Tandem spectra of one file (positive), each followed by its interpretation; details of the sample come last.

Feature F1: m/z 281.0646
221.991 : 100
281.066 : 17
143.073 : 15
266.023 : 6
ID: Composition C13H18BrN2+; not identified further. Retention 5.4 min.
Ranked candidates for C13H18BrN2 [M]+: 2-(5-bromo-1H-indol-3-yl)ethyl-trimethylazanium, C[N+](C)(C)CCc1c[nH]c2ccc(Br)cc12, p=0.07; C[N+](C)(C)CCc1c[nH]c2cc(Br)ccc12 (in silico), p=0.06; other, p=0.87

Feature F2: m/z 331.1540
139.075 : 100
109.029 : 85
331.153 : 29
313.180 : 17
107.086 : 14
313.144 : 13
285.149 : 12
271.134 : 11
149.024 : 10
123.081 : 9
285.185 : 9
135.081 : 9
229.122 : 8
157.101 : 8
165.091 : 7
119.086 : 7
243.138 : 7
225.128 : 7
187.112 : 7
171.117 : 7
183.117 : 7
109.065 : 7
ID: Fragment formulas: 139.075 C8H11O2+, 109.029 C6H5O2+, 107.086 C8H11+. Composition C19H23O5+; not identified further. Retention 7.4 min.

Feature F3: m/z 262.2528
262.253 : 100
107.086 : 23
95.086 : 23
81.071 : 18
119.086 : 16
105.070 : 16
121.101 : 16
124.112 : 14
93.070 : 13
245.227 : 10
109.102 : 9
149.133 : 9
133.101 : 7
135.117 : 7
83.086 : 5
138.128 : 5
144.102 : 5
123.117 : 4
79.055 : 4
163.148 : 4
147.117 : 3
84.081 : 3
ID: Main product ions: 121.101 C9H13+, 119.086 C9H11+, 107.086 C8H11+, 105.070 C8H9+, 95.086 C7H11+, 81.071 C6H9+. Composition C18H32N+; not identified further. Retention 9.3 min.

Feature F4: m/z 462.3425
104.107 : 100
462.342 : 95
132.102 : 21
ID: Fragments: 132.102 C6H14NO2+, 104.107 C5H14NO+. Composition C24H48NO7+; not identified further. Retention 9.9 min.

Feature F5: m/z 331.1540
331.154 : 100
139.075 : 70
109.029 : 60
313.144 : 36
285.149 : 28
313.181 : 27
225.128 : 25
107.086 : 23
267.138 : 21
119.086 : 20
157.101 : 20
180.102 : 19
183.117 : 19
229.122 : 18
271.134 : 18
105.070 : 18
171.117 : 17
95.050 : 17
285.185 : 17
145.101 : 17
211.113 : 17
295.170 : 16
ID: Fragments: 313.144 C19H21O4+, 285.149 C18H21O3+, 225.128 C16H17O+, 139.075 C8H11O2+, 109.029 C6H5O2+, 107.086 C8H11+. Composition C19H23O5+; not identified further. Retention 6.8 min.

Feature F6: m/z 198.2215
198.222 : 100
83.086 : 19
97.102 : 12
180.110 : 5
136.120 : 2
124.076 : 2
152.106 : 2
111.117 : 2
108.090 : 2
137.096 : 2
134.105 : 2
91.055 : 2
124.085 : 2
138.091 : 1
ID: Peaks explained: 111.117 C8H15+, 97.102 C7H13+, 83.086 C6H11+. Composition C13H28N+; not identified further. Retention 8.5 min.

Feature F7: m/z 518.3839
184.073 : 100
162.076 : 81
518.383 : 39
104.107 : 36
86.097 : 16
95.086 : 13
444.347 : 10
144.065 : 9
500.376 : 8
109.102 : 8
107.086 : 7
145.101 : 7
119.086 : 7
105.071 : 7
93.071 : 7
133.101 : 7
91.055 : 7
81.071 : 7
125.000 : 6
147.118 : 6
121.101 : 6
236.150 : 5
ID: Main product ions: 444.347 C28H46NO3+, 162.076 C6H12NO4+, 144.065 C6H10NO3+, 104.107 C5H14NO+, 95.086 C7H11+, 86.097 C5H12N+. Precursor ion composition C31H52NO5+; no structure assigned. Retention 9.9 min.

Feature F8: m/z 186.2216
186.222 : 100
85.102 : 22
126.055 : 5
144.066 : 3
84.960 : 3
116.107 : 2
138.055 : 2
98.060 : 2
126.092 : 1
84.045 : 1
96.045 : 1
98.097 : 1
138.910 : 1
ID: Composition C12H28N+; not identified further. Class: Organonitrogen compounds. Retention 8.8 min.

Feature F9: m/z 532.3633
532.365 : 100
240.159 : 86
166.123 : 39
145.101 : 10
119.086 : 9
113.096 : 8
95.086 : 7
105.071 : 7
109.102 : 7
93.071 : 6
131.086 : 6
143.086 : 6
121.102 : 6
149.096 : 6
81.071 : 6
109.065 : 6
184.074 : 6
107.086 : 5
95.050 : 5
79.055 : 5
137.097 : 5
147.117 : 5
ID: Fragment formulas: 240.159 C13H22NO3+, 166.123 C10H16NO+. Tentative composition C31H50NO6+. Retention 8.4 min.

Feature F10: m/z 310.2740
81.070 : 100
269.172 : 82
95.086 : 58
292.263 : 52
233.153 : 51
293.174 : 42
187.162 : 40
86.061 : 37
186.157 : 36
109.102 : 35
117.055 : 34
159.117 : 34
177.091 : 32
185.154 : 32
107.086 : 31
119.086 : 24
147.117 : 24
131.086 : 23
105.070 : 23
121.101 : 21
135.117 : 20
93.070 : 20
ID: Main product ions: 95.086 C7H11+, 81.070 C6H9+. Composition C19H36NO2+; not identified further. Retention 9.6 min.

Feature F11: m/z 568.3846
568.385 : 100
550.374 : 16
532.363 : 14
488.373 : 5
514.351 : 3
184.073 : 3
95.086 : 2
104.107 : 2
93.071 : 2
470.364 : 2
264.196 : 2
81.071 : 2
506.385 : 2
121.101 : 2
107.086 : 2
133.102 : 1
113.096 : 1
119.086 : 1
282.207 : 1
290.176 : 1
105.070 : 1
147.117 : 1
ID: Fragments: 550.374 C31H52NO7+, 532.363 C31H50NO6+. Tentative composition C31H54NO8+. Retention 8.5 min.

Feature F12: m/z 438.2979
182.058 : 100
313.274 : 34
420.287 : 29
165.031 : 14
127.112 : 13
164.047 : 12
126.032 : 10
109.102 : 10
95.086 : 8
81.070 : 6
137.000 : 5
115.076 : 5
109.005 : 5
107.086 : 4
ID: Assigned ions: 313.274 C19H37O3+, 182.058 C5H13NO4P+. Ion C21H45NO6P+, likely [M+H]+ of C21H44NO6P; structure open. Retention 10.2 min.

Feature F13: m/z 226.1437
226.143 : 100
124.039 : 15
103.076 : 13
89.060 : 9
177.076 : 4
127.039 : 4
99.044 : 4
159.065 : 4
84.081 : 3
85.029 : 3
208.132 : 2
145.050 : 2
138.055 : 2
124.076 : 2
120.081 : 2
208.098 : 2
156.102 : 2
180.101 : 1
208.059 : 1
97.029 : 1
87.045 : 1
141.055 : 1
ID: Fragment formulas: 127.039 C6H7O3+, 124.039 C6H6NO2+, 103.076 C5H11O2+, 99.044 C5H7O2+. Best formula C12H19NO3 as [M+H]+; not identified further. Retention 1.0 min.

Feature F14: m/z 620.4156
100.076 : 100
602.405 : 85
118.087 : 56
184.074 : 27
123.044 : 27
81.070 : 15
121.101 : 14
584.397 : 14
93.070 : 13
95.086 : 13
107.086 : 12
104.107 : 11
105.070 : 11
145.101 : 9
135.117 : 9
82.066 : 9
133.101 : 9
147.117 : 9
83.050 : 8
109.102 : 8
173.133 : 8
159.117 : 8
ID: Fragment formulas: 123.044 C7H7O2+, 118.087 C5H12NO2+, 100.076 C5H10NO+, 81.070 C6H9+. Composition C35H58NO8+; not identified further. Retention 7.7 min.

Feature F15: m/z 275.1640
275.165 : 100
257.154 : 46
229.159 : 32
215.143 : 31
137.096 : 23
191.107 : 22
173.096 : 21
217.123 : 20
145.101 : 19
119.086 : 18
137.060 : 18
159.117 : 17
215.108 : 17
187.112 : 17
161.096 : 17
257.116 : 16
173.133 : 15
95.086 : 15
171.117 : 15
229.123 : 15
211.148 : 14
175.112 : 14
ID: Peaks explained: 257.154 C17H21O2+, 229.159 C16H21O+, 215.143 C15H19O+, 191.107 C12H15O2+. Level 3: related to the [M+H-2H2O]+ ion of Dihydroartemisinin, CC1CCC2C(C)C(O)OC3OC4(C)CCC1C32OO4, with +C2H2 (+26.0157 Da). Ion formula C17H23O3+. Treat the relationship as a lead only. Retention 9.1 min.

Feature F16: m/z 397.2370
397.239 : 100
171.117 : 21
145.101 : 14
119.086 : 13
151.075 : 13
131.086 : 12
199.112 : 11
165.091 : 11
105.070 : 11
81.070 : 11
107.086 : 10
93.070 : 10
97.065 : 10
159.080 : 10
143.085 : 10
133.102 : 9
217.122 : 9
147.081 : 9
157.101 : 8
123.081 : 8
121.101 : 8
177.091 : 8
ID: Fragment formulas: 171.117 C13H15+, 151.075 C9H11O2+, 131.086 C10H11+, 119.086 C9H11+. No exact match. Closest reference: Prorenoate, CC12CCC(=O)C=C1C1CC1C1C2CCC2(C)C1CCC2(O)CCC(=O)O ([M+H-H2O]+ 355.2268), shifted by +42.0106 (+C2H2O). Ion formula C25H33O4+. The scaffold is a hypothesis. Retention 7.6 min.

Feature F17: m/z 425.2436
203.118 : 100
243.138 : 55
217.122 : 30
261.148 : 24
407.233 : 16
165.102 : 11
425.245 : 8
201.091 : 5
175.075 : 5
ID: Fragment formulas: 243.138 C16H19O2+, 217.122 C14H17O2+, 203.118 C12H15N2O+. Composition C25H33N2O4+; not identified further. Retention 6.4 min.

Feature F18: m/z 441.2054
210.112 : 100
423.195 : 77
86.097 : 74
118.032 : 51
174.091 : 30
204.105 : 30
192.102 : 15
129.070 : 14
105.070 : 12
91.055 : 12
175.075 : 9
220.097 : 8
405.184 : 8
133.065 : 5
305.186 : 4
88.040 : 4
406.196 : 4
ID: Main product ions: 423.195 C21H31N2O5S+, 210.112 C11H16NO3+, 86.097 C5H12N+. Composition C21H33N2O6S+; not identified further. Retention 6.8 min.

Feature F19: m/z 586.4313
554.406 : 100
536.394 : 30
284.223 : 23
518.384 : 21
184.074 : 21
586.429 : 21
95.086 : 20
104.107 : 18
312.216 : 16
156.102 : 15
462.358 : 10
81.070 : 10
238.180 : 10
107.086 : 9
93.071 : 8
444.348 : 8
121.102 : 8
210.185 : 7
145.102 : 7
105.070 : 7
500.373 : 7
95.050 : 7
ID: Assigned ions: 554.406 C31H56NO7+, 518.384 C31H52NO5+, 284.223 C16H30NO3+, 156.102 C8H14NO2+, 104.107 C5H14NO+, 95.086 C7H11+. Ion C32H60NO8+, likely [M+H]+ of C32H59NO8; structure open. Retention 8.0 min.

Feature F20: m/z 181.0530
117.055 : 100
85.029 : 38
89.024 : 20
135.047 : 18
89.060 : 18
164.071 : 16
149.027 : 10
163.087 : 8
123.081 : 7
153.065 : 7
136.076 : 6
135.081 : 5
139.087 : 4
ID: Assigned ions: 149.027 C5H9O3S+, 135.047 C5H11O2S+, 117.055 C5H9O3+, 89.060 C4H9O2+, 89.024 C3H5O3+, 85.029 C4H5O2+. Ion C6H13O4S+, likely [M+H]+ of C6H12O4S; structure open. Retention 1.0 min.

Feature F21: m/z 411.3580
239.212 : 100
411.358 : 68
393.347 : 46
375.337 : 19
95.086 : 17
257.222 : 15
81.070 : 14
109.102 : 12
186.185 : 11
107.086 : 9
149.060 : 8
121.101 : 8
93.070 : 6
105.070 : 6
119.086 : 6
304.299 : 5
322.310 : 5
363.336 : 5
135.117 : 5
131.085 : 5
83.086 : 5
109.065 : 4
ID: Fragments: 375.337 C24H43N2O+, 239.212 C14H27N2O+, 95.086 C7H11+. Composition C24H47N2O3+; not identified further. Retention 8.7 min.

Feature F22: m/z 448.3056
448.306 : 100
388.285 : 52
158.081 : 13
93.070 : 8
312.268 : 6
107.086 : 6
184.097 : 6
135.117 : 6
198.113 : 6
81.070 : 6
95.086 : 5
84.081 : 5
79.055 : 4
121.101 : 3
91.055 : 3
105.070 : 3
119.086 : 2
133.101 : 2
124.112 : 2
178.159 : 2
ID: Fragment formulas: 388.285 C24H38NO3+, 184.097 C9H14NO3+, 158.081 C7H12NO3+, 135.117 C10H15+, 107.086 C8H11+, 93.070 C7H9+. Composition C26H42NO5+; not identified further. Retention 8.9 min.

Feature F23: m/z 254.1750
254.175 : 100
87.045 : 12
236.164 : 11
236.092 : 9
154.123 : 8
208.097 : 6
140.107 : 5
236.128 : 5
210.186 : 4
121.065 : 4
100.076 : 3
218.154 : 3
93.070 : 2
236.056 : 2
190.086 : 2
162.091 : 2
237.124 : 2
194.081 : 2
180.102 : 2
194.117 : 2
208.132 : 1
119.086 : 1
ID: Fragment formulas: 236.164 C14H22NO2+, 154.123 C9H16NO+, 87.045 C4H7O2+. Composition C14H24NO3+; not identified further. Retention 3.2 min.

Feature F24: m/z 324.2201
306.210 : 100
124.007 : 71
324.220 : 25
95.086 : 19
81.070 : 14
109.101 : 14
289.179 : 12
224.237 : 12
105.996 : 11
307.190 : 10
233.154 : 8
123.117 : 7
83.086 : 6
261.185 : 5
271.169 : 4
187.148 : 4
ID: Peaks explained: 306.210 C15H32NO3S+, 124.007 C2H6NO3S+, 95.086 C7H11+. Ion C15H34NO4S+, likely [M+H]+ of C15H33NO4S; structure open. Class: Organic sulfonic acids and derivatives. Retention 8.9 min.
Ranked candidates for C15H33NO4S [M+H]+: CCCCCCCCCCCCC(O)C(N)CS(=O)(=O)O (in silico), p=0.13; CC(C)CCCCCCCCCC(O)C(N)CS(=O)(=O)O (in silico), p=0.03; other, p=0.84

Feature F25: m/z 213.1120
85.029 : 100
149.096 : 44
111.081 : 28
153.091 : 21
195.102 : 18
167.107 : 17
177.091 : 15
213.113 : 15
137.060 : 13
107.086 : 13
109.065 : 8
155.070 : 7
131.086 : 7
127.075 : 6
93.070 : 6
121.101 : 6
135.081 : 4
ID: Peaks explained: 149.096 C10H13O+, 85.029 C4H5O2+. Ion C11H17O4+, likely [M+H]+ of C11H16O4; structure open. Retention 4.9 min.

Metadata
Source given for the study: environmental samples
Acquired on: Q Exactive
Preparation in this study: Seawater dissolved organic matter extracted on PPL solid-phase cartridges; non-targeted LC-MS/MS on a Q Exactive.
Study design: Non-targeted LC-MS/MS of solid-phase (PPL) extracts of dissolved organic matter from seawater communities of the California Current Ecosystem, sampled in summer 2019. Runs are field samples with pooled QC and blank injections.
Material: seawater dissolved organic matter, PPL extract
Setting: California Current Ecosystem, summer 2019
Extract: PPL solid-phase extraction
Data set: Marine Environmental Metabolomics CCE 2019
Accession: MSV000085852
